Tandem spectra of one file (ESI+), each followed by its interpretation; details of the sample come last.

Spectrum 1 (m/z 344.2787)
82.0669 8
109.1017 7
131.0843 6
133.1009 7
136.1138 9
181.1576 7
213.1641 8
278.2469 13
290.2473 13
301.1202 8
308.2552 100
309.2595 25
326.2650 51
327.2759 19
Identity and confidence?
Ion formula C19H38NO4+; adduct and structure open. Confidence 1.00. It comes off at 3.7 min.
Peak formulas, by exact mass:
- 308.2552 = C19H34NO2+ loss of 2 H2O
- 290.2473 = C19H32NO+ loss of 3 H2O
- 278.2469 = C18H32NO+ loss of CH6O3
- 213.1641 = C16H21+ loss of C3H17NO4
- 181.1576 = C12H21O+ loss of C7H17NO3
- 133.1009 = C10H13+
- 131.0843 = C10H11+
- 109.1017 = C8H13+

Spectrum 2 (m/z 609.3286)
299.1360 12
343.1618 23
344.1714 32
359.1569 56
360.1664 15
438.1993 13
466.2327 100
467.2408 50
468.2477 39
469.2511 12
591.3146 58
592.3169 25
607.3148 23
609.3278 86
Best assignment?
Ion C33H45N4O7+, likely [M+H]+ of C33H44N4O7; structure open. Likely class: Tetrapyrroles and derivatives. Confidence 0.94. It comes off at 3.4 min.
Peak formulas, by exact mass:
- 609.3278 = C33H45N4O7+ (precursor)
- 591.3146 = C33H43N4O6+ loss of H2O
- 468.2477 = C26H34N3O5+ loss of C7H11NO2
- 467.2408 = C28H35O6+ loss of C5H10N4O
- 438.1993 = C24H28N3O5+ loss of C9H17NO2
- 344.1714 = C19H24N2O4+•
- 299.1360 = C17H19N2O3+

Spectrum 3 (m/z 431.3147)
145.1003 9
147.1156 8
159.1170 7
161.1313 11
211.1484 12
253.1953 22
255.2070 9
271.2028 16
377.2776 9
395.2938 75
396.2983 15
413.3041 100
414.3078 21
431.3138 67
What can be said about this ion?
Ion formula C27H43O4+; adduct and structure open. Likely class: Steroids and steroid derivatives. Confidence 1.00. It comes off at 4.1 min.
Peak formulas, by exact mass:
- 431.3138 = C27H43O4+ (precursor)
- 413.3041 = C27H41O3+ loss of H2O
- 395.2938 = C27H39O2+ loss of 2 H2O
- 271.2028 = C19H27O+ loss of C8H16O3
- 253.1953 = C19H25+ loss of C8H18O4
- 211.1484 = C16H19+
- 161.1313 = C12H17+
- 159.1170 = C12H15+
- 147.1156 = C11H15+
- 145.1003 = C11H13+

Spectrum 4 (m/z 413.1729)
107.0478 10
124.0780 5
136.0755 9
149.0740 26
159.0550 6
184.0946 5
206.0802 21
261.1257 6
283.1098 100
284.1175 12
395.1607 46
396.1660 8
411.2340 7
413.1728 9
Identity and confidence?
Ion C19H29N2O6S+, likely [M+H]+ of C19H28N2O6S; structure open. Confidence 0.94. It comes off at 2.9 min.
Ranked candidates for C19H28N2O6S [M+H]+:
- CC(C)(CO)C(O)C(=O)NCCC(=O)NCCSC(=O)Cc1ccc(O)cc1 (in silico) (0.19)
- other (0.81)
Peak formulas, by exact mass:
- 413.1728 = C19H29N2O6S+ (precursor)
- 395.1607 = C19H27N2O5S+ loss of H2O
- 284.1175 = C13H20N2O3S+•
- 283.1098 = C13H19N2O3S+ loss of C6H10O3
- 261.1257 = C11H21N2O3S+ loss of C8H8O3
- 206.0802 = C11H12NO3+
- 159.0550 = C9H7N2O+
- 149.0740 = C5H13N2OS+
- 136.0755 = C8H10NO+
- 107.0478 = C7H7O+

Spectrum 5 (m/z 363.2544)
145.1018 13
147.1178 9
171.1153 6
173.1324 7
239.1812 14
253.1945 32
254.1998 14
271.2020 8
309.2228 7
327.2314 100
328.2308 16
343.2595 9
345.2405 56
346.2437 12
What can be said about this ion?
Ion formula C22H35O4+; adduct and structure open. Likely class: Steroids and steroid derivatives. Confidence 1.00. It comes off at 4.6 min.
Peak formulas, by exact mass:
- 345.2405 = C22H33O3+ loss of H2O
- 327.2314 = C22H31O2+ loss of 2 H2O
- 253.1945 = C19H25+ loss of C3H10O4
- 173.1324 = C13H17+ loss of C9H18O4
- 171.1153 = C13H15+ loss of C9H20O4

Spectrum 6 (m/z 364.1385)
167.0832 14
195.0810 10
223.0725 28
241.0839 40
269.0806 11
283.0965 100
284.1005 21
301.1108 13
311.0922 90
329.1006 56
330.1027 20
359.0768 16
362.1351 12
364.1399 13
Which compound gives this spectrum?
Ion formula C18H22NO7+; adduct and structure open. Confidence 0.93. It comes off at 2.8 min.
Peak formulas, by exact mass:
- 364.1399 = C18H22NO7+ (precursor)
- 329.1006 = C18H17O6+ loss of H2O + NH3
- 311.0922 = C18H15O5+ loss of 2 H2O + NH3
- 283.0965 = C17H15O4+ loss of CH7NO3
- 269.0806 = C16H13O4+ loss of C2H9NO3
- 241.0839 = C15H13O3+ loss of C3H9NO4

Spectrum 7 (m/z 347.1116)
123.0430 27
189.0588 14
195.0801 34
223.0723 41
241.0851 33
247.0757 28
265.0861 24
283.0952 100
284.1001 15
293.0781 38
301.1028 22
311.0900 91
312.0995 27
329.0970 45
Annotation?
Ion C18H19O7+, likely [M+H]+ of C18H18O7; structure open. Confidence 0.94. It comes off at 2.8 min.
Peak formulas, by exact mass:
- 312.0995 = C18H16O5+•
- 311.0900 = C18H15O5+ loss of 2 H2O
- 293.0781 = C18H13O4+ loss of 3 H2O
- 283.0952 = C17H15O4+ loss of CH2O2 + H2O
- 265.0861 = C17H13O3+ loss of CH6O4
- 247.0757 = C17H11O2+ loss of CH8O5
- 241.0851 = C15H13O3+ loss of C3H6O4
- 195.0801 = C14H11O+ loss of C4H8O6
- 123.0430 = C7H7O2+

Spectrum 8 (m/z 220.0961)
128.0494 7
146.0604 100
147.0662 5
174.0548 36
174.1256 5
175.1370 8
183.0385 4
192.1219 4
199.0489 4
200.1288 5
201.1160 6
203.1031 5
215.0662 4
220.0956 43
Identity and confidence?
Ion formula C12H14NO3+; adduct and structure open. Confidence 1.00. It comes off at 3.4 min.
Peak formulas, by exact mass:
- 220.0956 = C12H14NO3+ (precursor)
- 174.0548 = C10H8NO2+ loss of C2H6O
- 146.0604 = C9H8NO+ loss of C3H6O2
- 128.0494 = C9H6N+ loss of C3H8O3

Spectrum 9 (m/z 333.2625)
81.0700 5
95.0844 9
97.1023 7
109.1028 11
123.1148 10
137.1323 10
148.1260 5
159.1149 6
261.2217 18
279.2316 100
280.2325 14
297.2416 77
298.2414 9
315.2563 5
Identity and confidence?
Ion C18H37O5+, likely [M+H]+ of C18H36O5; structure open. Likely class: Fatty Acyls. Confidence 0.96. It comes off at 4.5 min.
Peak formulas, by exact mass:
- 297.2416 = C18H33O3+ loss of 2 H2O
- 279.2316 = C18H31O2+ loss of 3 H2O
- 261.2217 = C18H29O+ loss of H8O4
- 137.1323 = C10H17+ loss of C8H20O5
- 95.0844 = C7H11+
- 81.0700 = C6H9+

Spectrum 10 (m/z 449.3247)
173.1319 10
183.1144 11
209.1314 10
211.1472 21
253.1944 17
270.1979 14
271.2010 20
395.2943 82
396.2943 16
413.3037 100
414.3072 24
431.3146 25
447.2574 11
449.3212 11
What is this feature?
Ion formula C27H45O5+; adduct and structure open. Likely class: Steroids and steroid derivatives. Confidence 0.99. It comes off at 4.1 min.
Ranked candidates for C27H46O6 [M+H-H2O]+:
- CC(CCCC(C)C1C(O)CC2C3C(O)CC4CC(O)CCC4(C)C3CC(O)C21C)C(=O)O (0.10)
- other (0.90)
Peak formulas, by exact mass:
- 449.3212 = C27H45O5+ (precursor)
- 431.3146 = C27H43O4+ loss of H2O
- 413.3037 = C27H41O3+ loss of 2 H2O
- 395.2943 = C27H39O2+ loss of 3 H2O
- 270.1979 = C19H26O+•
- 211.1472 = C16H19+
- 209.1314 = C16H17+
- 173.1319 = C13H17+

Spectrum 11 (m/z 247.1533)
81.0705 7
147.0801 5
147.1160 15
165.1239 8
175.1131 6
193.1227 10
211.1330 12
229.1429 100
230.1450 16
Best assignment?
Ion C12H23O5+, likely [M+H]+ of C12H22O5; structure open. Confidence 0.95. It comes off at 3.0 min.
Ranked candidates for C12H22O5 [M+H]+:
- 3-hydroxydodecanedioic acid, O=C(O)CCCCCCCCC(O)CC(=O)O (0.30)
- 6-hydroxydodecanedioic acid, O=C(O)CCCCCC(O)CCCCC(=O)O (0.05)
- 5-hydroxydodecanedioic acid, O=C(O)CCCCCCC(O)CCCC(=O)O (0.05)
- 4-hydroxydodecanedioic acid, O=C(O)CCCCCCCC(O)CCC(=O)O (in silico) (0.05)
- other (0.55)
Peak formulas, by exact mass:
- 229.1429 = C12H21O4+ loss of H2O
- 211.1330 = C12H19O3+ loss of 2 H2O
- 193.1227 = C12H17O2+ loss of 3 H2O
- 147.1160 = C11H15+ loss of CH8O5
- 147.0801 = C10H11O+ loss of C2H12O4
- 81.0705 = C6H9+ loss of C6H14O5

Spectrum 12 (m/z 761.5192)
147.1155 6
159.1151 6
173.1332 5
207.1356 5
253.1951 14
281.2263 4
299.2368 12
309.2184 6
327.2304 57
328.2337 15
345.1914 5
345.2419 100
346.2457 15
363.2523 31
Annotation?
Ion formula C44H73O10+; adduct and structure open. Likely class: Steroids and steroid derivatives. Confidence 0.93. It comes off at 4.1 min.
Peak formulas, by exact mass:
- 363.2523 = C22H35O4+
- 345.2419 = C22H33O3+
- 345.1914 = C17H29O7+
- 327.2304 = C22H31O2+
- 309.2184 = C22H29O+
- 299.2368 = C21H31O+
- 281.2263 = C21H29+
- 253.1951 = C19H25+
- 207.1356 = C13H19O2+
- 159.1151 = C12H15+
- 147.1155 = C11H15+

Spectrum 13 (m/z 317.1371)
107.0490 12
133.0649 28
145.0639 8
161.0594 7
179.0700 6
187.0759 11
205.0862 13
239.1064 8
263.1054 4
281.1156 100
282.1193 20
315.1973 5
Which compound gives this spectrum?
Ion C18H21O5+, likely [M+H]+ of C18H20O5; structure open. Confidence 0.97. It comes off at 2.9 min.
Peak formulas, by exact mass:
- 281.1156 = C18H17O3+ loss of 2 H2O
- 263.1054 = C18H15O2+ loss of 3 H2O
- 239.1064 = C16H15O2+ loss of C2H6O3
- 205.0862 = C12H13O3+ loss of C6H8O2
- 179.0700 = C10H11O3+ loss of C8H10O2
- 161.0594 = C10H9O2+ loss of C8H12O3
- 145.0639 = C10H9O+ loss of C8H12O4
- 133.0649 = C9H9O+ loss of C9H12O4
- 107.0490 = C7H7O+

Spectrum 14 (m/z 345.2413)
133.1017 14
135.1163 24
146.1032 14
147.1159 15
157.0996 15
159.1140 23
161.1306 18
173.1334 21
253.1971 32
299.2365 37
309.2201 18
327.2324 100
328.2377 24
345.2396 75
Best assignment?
Ion formula C22H33O3+; adduct and structure open. Confidence 0.99. It comes off at 4.0 min.
Peak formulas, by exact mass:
- 345.2396 = C22H33O3+ (precursor)
- 327.2324 = C22H31O2+ loss of H2O
- 309.2201 = C22H29O+ loss of 2 H2O
- 299.2365 = C21H31O+ loss of CH2O2
- 161.1306 = C12H17+ loss of C10H16O3
- 157.0996 = C12H13+ loss of C10H20O3
- 147.1159 = C11H15+ loss of C11H18O3
- 135.1163 = C10H15+
- 133.1017 = C10H13+

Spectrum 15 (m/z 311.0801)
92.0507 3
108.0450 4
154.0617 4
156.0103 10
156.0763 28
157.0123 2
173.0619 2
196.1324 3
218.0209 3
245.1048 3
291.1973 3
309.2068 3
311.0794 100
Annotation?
Sulfadimethoxine, COc1cc(NS(=O)(=O)c2ccc(N)cc2)nc(OC)n1 or a close isomer (C12H14N4O4S, [M+H]+). Likely class: Benzene and substituted derivatives. Confidence 0.94. It comes off at 3.3 min.
Ranked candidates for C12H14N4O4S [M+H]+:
- Sulfadimethoxine, COc1cc(NS(=O)(=O)c2ccc(N)cc2)nc(OC)n1 (0.37)
- sulphamoprine, COc1cc(OC)nc(NS(=O)(=O)c2ccc(N)cc2)n1 (0.09)
- Sulfadoxine, COc1ncnc(NS(=O)(=O)c2ccc(N)cc2)c1OC (0.05)
- other (0.49)
Peak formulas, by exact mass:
- 311.0794 = C12H15N4O4S+ (precursor)
- 218.0209 = C6H8N3O4S+ loss of C6H7N
- 173.0619 = C8H13O2S+ loss of C4H2N4O2
- 156.0763 = C6H10N3O2+ loss of C6H5NO2S
- 156.0103 = C6H6NO2S+ loss of C6H9N3O2
- 154.0617 = C8H10O3+•
- 108.0450 = C6H6NO+

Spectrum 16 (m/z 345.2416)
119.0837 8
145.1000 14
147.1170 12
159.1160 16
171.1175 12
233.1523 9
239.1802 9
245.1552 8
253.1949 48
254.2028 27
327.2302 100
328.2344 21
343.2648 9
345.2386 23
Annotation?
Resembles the [M+H-2H2O]+ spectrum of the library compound (CC(CCCC(=O)O)C1CCC2C3C(O)CC4CC(O)CCC4(C)C3CC(O)C12C, m/z 387.2894); the precursor differs by -C3H6. Ion formula C22H33O3+. The formula is firmer than the structure. It comes off at 4.6 min.
Peak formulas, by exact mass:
- 345.2386 = C22H33O3+ (precursor)
- 327.2302 = C22H31O2+ loss of H2O
- 254.2028 = C19H26+•
- 253.1949 = C19H25+ loss of C3H8O3
- 233.1523 = C15H21O2+ loss of C7H12O
- 159.1160 = C12H15+ loss of C10H18O3
- 147.1170 = C11H15+ loss of C11H18O3
- 145.1000 = C11H13+

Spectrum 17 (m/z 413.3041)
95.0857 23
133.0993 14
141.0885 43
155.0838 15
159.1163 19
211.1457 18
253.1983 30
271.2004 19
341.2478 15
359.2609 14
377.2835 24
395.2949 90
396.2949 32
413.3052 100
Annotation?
Ion formula C27H41O3+; adduct and structure open. Likely class: Steroids and steroid derivatives. Confidence 1.00. It comes off at 4.2 min.
Ranked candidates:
- Calcipotriol, C=C1C(=CC=C2CCCC3(C)C2CCC3C(C)C=CC(O)C2CC2)CC(O)CC1O as [M+H]+ (0.24)
- 23S,25-dihydroxy-24-oxocholecalciferol, C=C1CCC(O)CC1=CC=C1CCCC2(C)C1CCC2C(C)CC(O)C(=O)C(C)(C)O as [M+H-H2O]+ (0.04)
- CC(CC1CC(C)(O)C(=O)O1)C1CCC2C3=CC=C4CCCCC4(C)C3CCC21C as [M+H]+ (0.03)
- other (0.69)
Peak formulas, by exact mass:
- 413.3052 = C27H41O3+ (precursor)
- 395.2949 = C27H39O2+ loss of H2O
- 377.2835 = C27H37O+ loss of 2 H2O
- 341.2478 = C23H33O2+ loss of C4H8O
- 211.1457 = C16H19+
- 159.1163 = C12H15+
- 155.0838 = C12H11+
- 95.0857 = C7H11+

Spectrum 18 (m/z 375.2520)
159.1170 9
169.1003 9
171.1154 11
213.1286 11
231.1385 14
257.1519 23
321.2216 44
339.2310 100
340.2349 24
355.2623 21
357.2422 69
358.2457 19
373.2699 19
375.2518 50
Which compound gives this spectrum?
Ion formula C23H35O4+; adduct and structure open. Confidence 1.00. It comes off at 4.3 min.
Peak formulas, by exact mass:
- 375.2518 = C23H35O4+ (precursor)
- 357.2422 = C23H33O3+ loss of H2O
- 339.2310 = C23H31O2+ loss of 2 H2O
- 321.2216 = C23H29O+ loss of 3 H2O
- 257.1519 = C17H21O2+ loss of C6H14O2
- 231.1385 = C15H19O2+ loss of C8H16O2
- 171.1154 = C13H15+
- 169.1003 = C13H13+
- 159.1170 = C12H15+

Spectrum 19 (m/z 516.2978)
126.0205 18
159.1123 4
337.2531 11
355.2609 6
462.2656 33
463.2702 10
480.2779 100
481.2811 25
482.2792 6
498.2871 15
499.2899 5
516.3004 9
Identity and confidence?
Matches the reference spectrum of taurohyocholic acid. Formula C26H45NO7S, ion [M+H]+, structure CC(CCC(=O)NCCS(=O)(=O)O)C1CCC2C3C(O)C(O)C4CC(O)CCC4(C)C3CCC12C. Class: Lipids and lipid-like molecules / Steroids and steroid derivatives. It comes off at 3.6 min.
Peak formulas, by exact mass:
- 516.3004 = C26H46NO7S+ (precursor)
- 498.2871 = C26H44NO6S+ loss of H2O
- 480.2779 = C26H42NO5S+ loss of 2 H2O
- 462.2656 = C26H40NO4S+ loss of 3 H2O
- 355.2609 = C24H35O2+ loss of C2H11NO5S
- 126.0205 = C2H8NO3S+

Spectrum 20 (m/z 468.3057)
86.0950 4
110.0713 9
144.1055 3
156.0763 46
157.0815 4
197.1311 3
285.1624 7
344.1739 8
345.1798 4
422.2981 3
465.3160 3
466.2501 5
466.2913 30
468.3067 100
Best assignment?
Ion formula C24H42N3O6+; adduct and structure open. Likely class: Carboxylic acids and derivatives. Confidence 0.92. It comes off at 3.3 min.
Peak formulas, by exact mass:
- 468.3067 = C24H42N3O6+ (precursor)
- 422.2981 = C23H40N3O4+ loss of CH2O2
- 197.1311 = C15H17+
- 156.0763 = C6H10N3O2+
- 110.0713 = C5H8N3+
- 86.0950 = C5H12N+

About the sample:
Organism or sample type: Mus musculus
Mass spectrometer: Bruker impact HD (Q-TOF)
Preparation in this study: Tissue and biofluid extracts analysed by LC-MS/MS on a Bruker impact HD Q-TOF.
Run details: time: embryonic day 17.5; material: feces; treatment: saline (vehicle control)
Study: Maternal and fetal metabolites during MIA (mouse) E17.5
